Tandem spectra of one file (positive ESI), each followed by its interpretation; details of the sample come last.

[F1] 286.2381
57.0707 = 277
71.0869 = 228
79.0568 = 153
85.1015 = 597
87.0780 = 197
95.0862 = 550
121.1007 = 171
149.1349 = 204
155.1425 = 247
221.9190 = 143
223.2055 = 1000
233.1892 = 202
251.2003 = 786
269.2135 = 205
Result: C16H32NO3+; most likely C16H28O3 as [M+NH4]+. No structure assigned. Elutes at 15.7 min.

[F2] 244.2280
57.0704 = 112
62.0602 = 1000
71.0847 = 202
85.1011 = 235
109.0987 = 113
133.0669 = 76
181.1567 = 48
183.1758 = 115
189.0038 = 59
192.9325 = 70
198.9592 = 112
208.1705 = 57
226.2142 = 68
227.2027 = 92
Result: N-acylethanolamine; NAE 12:0; C14H29NO2; [M+H]+. The spectrum gives chain length, not branching or attachment site. Elutes at 15.8 min.

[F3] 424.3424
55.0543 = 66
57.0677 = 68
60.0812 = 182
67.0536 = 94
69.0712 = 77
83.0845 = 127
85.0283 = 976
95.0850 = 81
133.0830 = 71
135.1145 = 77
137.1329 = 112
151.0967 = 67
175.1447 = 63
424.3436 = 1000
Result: The ion is C25H46NO4+. Elutes at 15.8 min.

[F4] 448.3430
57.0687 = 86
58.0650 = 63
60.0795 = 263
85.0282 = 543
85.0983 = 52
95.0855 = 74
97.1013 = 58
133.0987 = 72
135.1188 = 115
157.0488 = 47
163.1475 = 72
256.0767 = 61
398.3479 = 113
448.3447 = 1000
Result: Tentative: CAR 20:4 (C27H45NO4, [M+H]+). Elutes at 15.8 min.

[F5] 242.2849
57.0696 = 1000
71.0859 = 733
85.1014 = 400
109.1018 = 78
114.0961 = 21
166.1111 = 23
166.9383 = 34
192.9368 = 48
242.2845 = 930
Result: The ion is C16H36N+. Elutes at 15.9 min.

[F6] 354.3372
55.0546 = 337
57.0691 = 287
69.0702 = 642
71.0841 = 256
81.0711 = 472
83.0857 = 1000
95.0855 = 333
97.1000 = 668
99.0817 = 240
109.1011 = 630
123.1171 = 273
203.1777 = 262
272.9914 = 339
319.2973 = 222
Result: C22H44NO2+; most likely C22H40O2 as [M+NH4]+. No structure assigned. Elutes at 16.0 min.

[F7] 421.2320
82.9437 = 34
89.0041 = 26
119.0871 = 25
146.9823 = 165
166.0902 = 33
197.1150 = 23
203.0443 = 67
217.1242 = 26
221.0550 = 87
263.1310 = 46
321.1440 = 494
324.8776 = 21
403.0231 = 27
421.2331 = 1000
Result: C18H39NaO7P+; most likely C18H39O7P as [M+Na]+. No structure assigned. Elutes at 16.1 min.
Possible structures for C18H39O7P [M+Na]+ (probability): Tri(butoxyethyl)phosphate, CCCCOCCOP(=O)(OCCOCCCC)OCCOCCCC (0.16) | something else (0.84)

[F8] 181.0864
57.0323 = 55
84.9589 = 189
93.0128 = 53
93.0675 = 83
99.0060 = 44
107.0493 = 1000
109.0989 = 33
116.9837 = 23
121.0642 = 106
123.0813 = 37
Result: C10H13O3+; most likely C10H12O3 as [M+H]+. No structure assigned. Elutes at 16.2 min.
Possible structures for C10H12O3 [M+H]+ (probability): Methyl 3-(4-hydroxyphenyl)propionate, COC(=O)CCc1ccc(O)cc1 (0.18) | something else (0.82)

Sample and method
Organism: Mus musculus
Mass spectrometer: 6545 Q-TOF LC/MS
Preparation in this study: BALF extracted with chloroform-methanol-water (1:3:1); Agilent 6545 Q-TOF, Poroshell 120 SB-C18 reversed-phase column, positive ESI mode, MS1 threshold 1E4, MS2 1E3.
Material: bronchoalveolar lavage fluid
Health: ARDS
Latitude and longitude as deposited: 40.00 N, 83.02 W
Treatment: ARDS, LPS
Extract: chloroform-methanol-water (1:3:1)
Project: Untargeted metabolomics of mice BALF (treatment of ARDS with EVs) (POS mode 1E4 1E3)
